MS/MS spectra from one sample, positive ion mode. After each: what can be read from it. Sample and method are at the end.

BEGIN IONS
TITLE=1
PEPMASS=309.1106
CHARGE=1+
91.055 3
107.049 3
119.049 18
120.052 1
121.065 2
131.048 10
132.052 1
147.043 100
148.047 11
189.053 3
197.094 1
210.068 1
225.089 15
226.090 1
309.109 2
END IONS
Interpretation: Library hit: Bisdemethoxycurcumin; C19H16O4; [M+H]+; O=C(C=Cc1ccc(O)cc1)CC(=O)C=Cc1ccc(O)cc1. Could also be 5-hydroxy-1,7-bis(4-hydroxyphenyl)hepta-1,4,6-trien-3-one (O=C(C=Cc1ccc(O)cc1)C=C(O)C=Cc1ccc(O)cc1). Compound class: Phenylpropanoids and polyketides / Diarylheptanoids. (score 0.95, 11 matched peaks). RT = 358 s.
Peak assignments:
309.109 = C19H17O4+ precursor
225.089 = C15H13O2+ (C4H4O2 lost)
197.094 = C14H13O+
189.053 = C11H9O3+
147.043 = C9H7O2+
131.048 = C9H7O+
121.065 = C8H9O+
119.049 = C8H7O+
107.049 = C7H7O+
91.055 = C7H7+

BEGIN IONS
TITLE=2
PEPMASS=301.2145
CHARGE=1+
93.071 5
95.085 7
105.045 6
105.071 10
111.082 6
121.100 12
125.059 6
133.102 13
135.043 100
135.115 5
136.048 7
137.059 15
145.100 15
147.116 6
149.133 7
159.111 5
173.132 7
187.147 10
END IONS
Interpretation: Ion formula C20H29O2+; adduct and structure open. Estimated probability 0.91. RT = 359 s.
Peak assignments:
187.147 = C14H19+
173.132 = C13H17+
149.133 = C11H17+
147.116 = C11H15+
145.100 = C11H13+
137.059 = C8H9O2+
135.043 = C8H7O2+
133.102 = C10H13+
125.059 = C7H9O2+
121.100 = C9H13+
105.071 = C8H9+
95.085 = C7H11+
93.071 = C7H9+

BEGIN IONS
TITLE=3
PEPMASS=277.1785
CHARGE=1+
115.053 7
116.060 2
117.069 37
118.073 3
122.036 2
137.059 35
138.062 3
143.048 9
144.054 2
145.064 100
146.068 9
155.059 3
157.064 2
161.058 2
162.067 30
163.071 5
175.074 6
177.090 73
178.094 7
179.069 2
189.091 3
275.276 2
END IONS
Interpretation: Putatively 6-Gingerol (C17H26O4, [M+H-H2O]+): COc1cc(CCC(=O)CC(O)CCCCC)ccc1O. Class: Benzenoids > Phenols. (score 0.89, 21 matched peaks). RT = 345 s.
Peak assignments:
189.091 = C12H13O2+ (C5H12O lost)
177.090 = C11H13O2+
175.074 = C11H11O2+
162.067 = C10H10O2+•
161.058 = C10H9O2+
145.064 = C10H9O+
143.048 = C10H7O+
137.059 = C8H9O2+
117.069 = C9H9+
115.053 = C9H7+

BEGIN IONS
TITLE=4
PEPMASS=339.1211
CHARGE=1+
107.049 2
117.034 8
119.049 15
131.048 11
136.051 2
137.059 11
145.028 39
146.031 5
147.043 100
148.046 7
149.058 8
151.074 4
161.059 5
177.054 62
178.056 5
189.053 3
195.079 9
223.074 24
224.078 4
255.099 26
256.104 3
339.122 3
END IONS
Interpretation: Demethoxycurcumin, C20H18O5, [M+H]+, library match (level 2). SMILES COc1cc(C=CC(=O)CC(=O)C=Cc2ccc(O)cc2)ccc1O. Class: Phenylpropanoids and polyketides > Diarylheptanoids. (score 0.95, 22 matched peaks). RT = 363 s.
Peak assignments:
339.122 = C20H19O5+ precursor
255.099 = C16H15O3+ (C4H4O2 lost)
223.074 = C15H11O2+
195.079 = C14H11O+
189.053 = C11H9O3+
177.054 = C10H9O3+ feruloyl acylium
161.059 = C10H9O2+
149.058 = C9H9O2+
147.043 = C9H7O2+ coumaroyl acylium
145.028 = C9H5O2+
137.059 = C8H9O2+
131.048 = C9H7O+
119.049 = C8H7O+
117.034 = C8H5O+

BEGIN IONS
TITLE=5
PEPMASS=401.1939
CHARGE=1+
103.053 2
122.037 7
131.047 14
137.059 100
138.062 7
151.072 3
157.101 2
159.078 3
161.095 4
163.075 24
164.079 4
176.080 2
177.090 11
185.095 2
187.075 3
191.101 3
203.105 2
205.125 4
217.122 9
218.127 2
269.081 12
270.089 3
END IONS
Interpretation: Ion formula C23H29O6+; adduct and structure open. Likely class: Diarylheptanoids. Estimated probability 1.00. RT = 360 s.
Structure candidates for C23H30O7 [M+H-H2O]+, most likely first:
COc1cc(CCC(O)CC(CCc2ccc(O)c(OC)c2)OC(C)=O)ccc1O 0.15
not listed 0.85
Peak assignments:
269.081 = C16H13O4+
217.122 = C14H17O2+
177.090 = C11H13O2+
163.075 = C10H11O2+
137.059 = C8H9O2+

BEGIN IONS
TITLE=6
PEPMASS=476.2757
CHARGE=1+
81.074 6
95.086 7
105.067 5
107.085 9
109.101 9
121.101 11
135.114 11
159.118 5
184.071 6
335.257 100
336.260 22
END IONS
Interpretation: Ion formula C23H43NO7P+; adduct and structure open. Likely class: Glycerophospholipids. Estimated probability 1.00. RT = 383 s.
Peak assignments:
335.257 = C21H35O3+
121.101 = C9H13+
109.101 = C8H13+
107.085 = C8H11+
95.086 = C7H11+

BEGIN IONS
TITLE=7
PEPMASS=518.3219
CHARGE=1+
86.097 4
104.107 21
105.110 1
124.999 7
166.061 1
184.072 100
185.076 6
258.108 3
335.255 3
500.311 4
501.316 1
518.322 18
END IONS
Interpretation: LPC 18:3, C26H48NO7P, [M+H]+; lysophosphatidylcholine by its class-specific fragments. RT = 391 s.
Peak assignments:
518.322 = C26H49NO7P+ precursor
184.072 = C5H15NO4P+
124.999 = C2H6O4P+
104.107 = C5H14NO+

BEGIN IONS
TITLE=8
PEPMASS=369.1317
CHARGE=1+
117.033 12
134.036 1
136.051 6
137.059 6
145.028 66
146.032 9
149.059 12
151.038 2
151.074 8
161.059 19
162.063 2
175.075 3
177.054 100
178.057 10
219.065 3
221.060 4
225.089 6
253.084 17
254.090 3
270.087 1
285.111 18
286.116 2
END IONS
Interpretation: curcumin, C21H20O6, [M+H]+, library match (level 2). SMILES COc1cc(C=CC(=O)CC(=O)C=Cc2ccc(O)c(OC)c2)ccc1O The spectrum does not separate it from COc1cc(C=CC(=O)C=C(O)C=Cc2ccc(O)c(OC)c2)ccc1O. Belongs to Diarylheptanoids. RT = 370 s.
Peak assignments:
285.111 = C17H17O4+ (C4H4O2 lost)
253.084 = C16H13O3+
225.089 = C15H13O2+
221.060 = C15H9O2+
219.065 = C12H11O4+
177.054 = C10H9O3+
175.075 = C11H11O2+
161.059 = C10H9O2+
149.059 = C9H9O2+
145.028 = C9H5O2+
137.059 = C8H9O2+
117.033 = C8H5O+

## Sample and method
Source given for the study: food metagenome
Acquired on: maXis
Preparation in this study: Standard ethanol extraction; C18 reversed-phase UHPLC; Bruker maXis Impact Q-TOF, positive polarity data-dependent MS/MS.
Extract: ethanol
Material: chicken from butter chicken dish, Indian
Method: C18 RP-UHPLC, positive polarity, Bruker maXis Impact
Study: GFOP - Food - Plate5 meat
